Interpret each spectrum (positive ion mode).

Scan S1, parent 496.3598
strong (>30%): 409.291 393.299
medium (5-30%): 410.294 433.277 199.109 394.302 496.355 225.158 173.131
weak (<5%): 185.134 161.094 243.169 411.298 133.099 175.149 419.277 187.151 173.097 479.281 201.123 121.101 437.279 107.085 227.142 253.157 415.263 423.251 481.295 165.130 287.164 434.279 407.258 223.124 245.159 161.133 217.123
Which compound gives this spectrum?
Unknown. Retention 4.8 min.

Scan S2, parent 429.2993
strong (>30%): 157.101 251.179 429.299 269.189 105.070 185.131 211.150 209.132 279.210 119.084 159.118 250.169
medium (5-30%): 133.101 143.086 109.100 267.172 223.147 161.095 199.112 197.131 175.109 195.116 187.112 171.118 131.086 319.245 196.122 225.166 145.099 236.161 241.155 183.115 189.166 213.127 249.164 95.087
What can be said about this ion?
Ion formula C27H41O4+; adduct and structure open. Confidence 1.00. Retention 6.0 min.
Peak formulas, by exact mass: 105.070: C8H9+; 109.100: C8H13+; 119.084: C9H11+; 131.086: C10H11+; 133.101: C10H13+; 143.086: C11H11+; 157.101: C12H13+; 161.095: C11H13O+; 185.131: C14H17+; 187.112: C13H15O+; 195.116: C15H15+; 199.112: C14H15O+; 209.132: C16H17+; 213.127: C15H17O+; 223.147: C17H19+; 251.179: C19H23+; 269.189: C19H25O+; 279.210: C21H27+; 429.299: C27H41O4+ (precursor)

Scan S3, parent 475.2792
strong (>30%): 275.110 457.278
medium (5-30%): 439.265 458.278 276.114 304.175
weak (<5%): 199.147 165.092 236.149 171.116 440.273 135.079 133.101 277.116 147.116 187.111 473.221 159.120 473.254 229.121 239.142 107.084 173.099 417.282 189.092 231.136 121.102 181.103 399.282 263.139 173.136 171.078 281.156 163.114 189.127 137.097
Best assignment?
Not annotated. Retention 3.9 min.

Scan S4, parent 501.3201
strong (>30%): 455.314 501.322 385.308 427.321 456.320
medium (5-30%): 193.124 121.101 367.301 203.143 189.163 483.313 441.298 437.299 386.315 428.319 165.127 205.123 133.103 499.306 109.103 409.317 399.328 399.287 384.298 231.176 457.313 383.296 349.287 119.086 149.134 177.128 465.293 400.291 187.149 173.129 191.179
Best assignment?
Likely formula C30H44O6 ([M+H]+, ion C30H45O6+). Confidence 0.94. Retention 5.6 min.
Peak formulas, by exact mass: 119.086: C9H11+; 121.101: C9H13+; 165.127: C11H17O+; 189.163: C14H21+; 191.179: C14H23+; 203.143: C14H19O+; 205.123: C13H17O2+; 349.287: C26H37+; 367.301: C26H39O+; 383.296: C26H39O2+; 385.308: C26H41O2+; 399.287: C26H39O3+; 427.321: C28H43O3+ (loss of C2H2O3); 441.298: C28H41O4+ (loss of C2H4O2); 455.314: C29H43O4+ (loss of CH2O2); 501.322: C30H45O6+ (precursor)

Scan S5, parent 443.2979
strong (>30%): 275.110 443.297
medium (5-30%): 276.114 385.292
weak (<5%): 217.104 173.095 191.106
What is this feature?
Likely formula C22H44O7 ([M+Na]+, ion C22H44NaO7+). Confidence 0.98. Retention 6.5 min.
Peak formulas, by exact mass: 217.104: C8H18NaO5+; 275.110: C10H20NaO7+; 385.292: C20H42NaO5+ (loss of C2H2O2); 443.297: C22H44NaO7+ (precursor)
Possible structures for C22H44O7 [M+Na]+ (probability): 3,6,9,12,15-Pentaoxaheptacosanoicacid, CCCCCCCCCCCCOCCOCCOCCOCCOCC(=O)O, p=30%; CCCCCCCCCCCCOC(=O)COCCOCCOCCOCCO (in silico), p=6%; not listed, p=64%

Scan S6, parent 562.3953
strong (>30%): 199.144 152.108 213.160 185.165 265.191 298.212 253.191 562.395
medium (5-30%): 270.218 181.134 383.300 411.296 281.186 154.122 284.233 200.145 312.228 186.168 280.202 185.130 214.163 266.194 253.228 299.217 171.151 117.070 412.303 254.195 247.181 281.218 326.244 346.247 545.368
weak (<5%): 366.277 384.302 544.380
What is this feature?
Likely formula C30H51N5O5 ([M+H]+, ion C30H52N5O5+). Likely class: Carboxylic acids and derivatives. Confidence 0.94. Retention 4.3 min.
Peak formulas, by exact mass: 117.070: C9H9+; 152.108: C9H14NO+; 154.122: C9H16NO+; 181.134: C10H17N2O+; 185.165: C10H21N2O+; 199.144: C10H19N2O2+; 213.160: C11H21N2O2+; 247.181: C15H23N2O+; 253.191: C14H25N2O2+; 253.228: C15H29N2O+; 265.191: C15H25N2O2+; 270.218: C14H28N3O2+; 280.202: C15H26N3O2+; 281.186: C15H25N2O3+; 281.218: C11H29N4O4+; 284.233: C15H30N3O2+; 298.212: C15H28N3O3+; 312.228: C16H30N3O3+; 326.244: C17H32N3O3+; 346.247: C20H32N3O2+; 383.300: C20H39N4O3+; 411.296: C21H39N4O4+; 545.368: C30H49N4O5+ (loss of NH3); 562.395: C30H52N5O5+ (precursor)

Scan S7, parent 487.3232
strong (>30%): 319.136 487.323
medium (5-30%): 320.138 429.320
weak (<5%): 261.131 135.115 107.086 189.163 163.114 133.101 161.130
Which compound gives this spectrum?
Likely formula C24H48O8 ([M+Na]+, ion C24H48NaO8+). Confidence 0.96. Retention 6.5 min.
Peak formulas, by exact mass: 261.131: C10H22NaO6+; 319.136: C12H24NaO8+; 487.323: C24H48NaO8+ (precursor)
Possible structures for C24H48O8 [M+Na]+ (probability): 3,6,9,12,15,18-Hexaoxatriacontanoic acid, CCCCCCCCCCCCOCCOCCOCCOCCOCCOCC(=O)O, p=12%; CCCCCCCCCCCCOC(=O)COCCOCCOCCOCCOCCO (in silico), p=5%; not listed, p=83%

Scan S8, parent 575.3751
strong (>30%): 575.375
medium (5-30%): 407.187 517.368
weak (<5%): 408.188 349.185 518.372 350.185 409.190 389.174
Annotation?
Likely formula C28H56O10 ([M+Na]+, ion C28H56NaO10+). Confidence 0.99. Retention 6.4 min.
Peak formulas, by exact mass: 349.185: C16H29O8+; 407.187: C16H32NaO10+; 517.368: C26H54NaO8+ (loss of C2H2O2); 575.375: C28H56NaO10+ (precursor)
Possible structures for C28H56O10 [M+Na]+ (probability): CCCCCCCCCCCCOCCOCCOCCOCCOCCOCCOCCOCC(=O)O, p=45%; CCCCCCCCCCCCOC(=O)COCCOCCOCCOCCOCCOCCOCCO (in silico), p=5%; not listed, p=50%

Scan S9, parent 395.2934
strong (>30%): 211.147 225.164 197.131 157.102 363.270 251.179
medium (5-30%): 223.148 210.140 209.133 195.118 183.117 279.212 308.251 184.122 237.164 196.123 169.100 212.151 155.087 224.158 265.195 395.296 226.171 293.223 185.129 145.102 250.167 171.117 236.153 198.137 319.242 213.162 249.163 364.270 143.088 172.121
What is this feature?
Ion formula C27H39O2+; adduct and structure open. This ion alone may not settle the call. Confidence 0.95. Retention 6.0 min.
Peak formulas, by exact mass: 157.102: C12H13+; 171.117: C13H15+; 183.117: C14H15+; 209.133: C16H17+; 210.140: C16H18+•; 211.147: C16H19+; 223.148: C17H19+; 225.164: C17H21+; 226.171: C17H22+•; 237.164: C18H21+; 249.163: C19H21+; 251.179: C19H23+; 265.195: C20H25+; 319.242: C24H31+ (loss of C3H8O2); 395.296: C27H39O2+ (precursor)

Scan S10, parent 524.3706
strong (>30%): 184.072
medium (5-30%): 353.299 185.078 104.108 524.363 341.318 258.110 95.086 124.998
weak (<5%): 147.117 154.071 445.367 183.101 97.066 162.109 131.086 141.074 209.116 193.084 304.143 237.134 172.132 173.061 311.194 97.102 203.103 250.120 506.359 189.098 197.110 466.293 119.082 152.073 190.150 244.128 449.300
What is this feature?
Level 3: LPC 18:0 | C26H54NO7P | [M+H]+. Retention 6.6 min.
Peak formulas, by exact mass: 95.086: C7H11+; 104.108: C5H14NO+; 147.117: C11H15+; 184.072: C5H15NO4P+; 258.110: C8H21NO6P+

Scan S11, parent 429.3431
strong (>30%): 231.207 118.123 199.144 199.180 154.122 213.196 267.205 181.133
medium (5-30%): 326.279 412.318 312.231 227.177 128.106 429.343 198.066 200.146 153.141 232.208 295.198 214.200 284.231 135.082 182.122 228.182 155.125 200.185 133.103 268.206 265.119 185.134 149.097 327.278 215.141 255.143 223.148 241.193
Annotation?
Likely formula C22H44N4O4 ([M+H]+, ion C22H45N4O4+). Confidence 0.97. Retention 3.9 min.
Peak formulas, by exact mass: 118.123: C6H16NO+; 128.106: C7H14NO+; 154.122: C9H16NO+; 181.133: C10H17N2O+; 199.144: C10H19N2O2+; 199.180: C11H23N2O+; 213.196: C12H25N2O+; 223.148: C17H19+; 231.207: C12H27N2O2+; 326.279: C18H36N3O2+; 412.318: C22H42N3O4+ (loss of NH3); 429.343: C22H45N4O4+ (precursor)

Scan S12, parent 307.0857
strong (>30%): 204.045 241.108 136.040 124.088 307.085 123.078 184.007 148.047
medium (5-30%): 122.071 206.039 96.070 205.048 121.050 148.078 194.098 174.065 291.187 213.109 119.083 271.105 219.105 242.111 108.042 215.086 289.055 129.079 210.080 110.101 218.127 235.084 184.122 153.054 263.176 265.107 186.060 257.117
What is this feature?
Likely formula C13H14N4O3S ([M+H]+, ion C13H15N4O3S+). Confidence 0.96. Retention 2.5 min.
Peak formulas, by exact mass: 108.042: C4H4N4+•; 121.050: C5H5N4+; 122.071: C6H8N3+; 123.078: C6H9N3+•; 124.088: C6H10N3+; 153.054: C8H9O3+; 174.065: C9H8N3O+; 204.045: C9H8N4S+•; 241.108: C13H13N4O+ (loss of H2O2S); 307.085: C13H15N4O3S+ (precursor)
Possible structures for C13H14N4O3S [M+H]+ (probability): formylsulfamethin, Cc1cc(NS(=O)(=O)c2ccc(NC=O)cc2)nc(C)n1, p=18%; C=Nc1ccc(S(=O)(=O)Nc2nc(C)cc(C)n2)cc1O (in silico), p=10%; Cc1cc(C)nc(NS(=O)(=O)c2ccc(NC=O)cc2)n1, p=6%; 4-[(4,6-dimethylpyrimidin-2-yl)sulfamoyl]benzamide, Cc1cc(C)nc(NS(=O)(=O)c2ccc(C(N)=O)cc2)n1, p=4%; not listed, p=62%

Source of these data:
Source: Atta texana
MS platform: maXis
Method: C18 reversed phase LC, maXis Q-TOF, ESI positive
Extract: dichloromethane-methanol (2:1)
Material: ant trash material
Setting: trash location TT
Data set: 3D Atta texana fungus garden deconstruction - raw data
Keywords: Atta texana, Fungus-growing Atta texana
MassIVE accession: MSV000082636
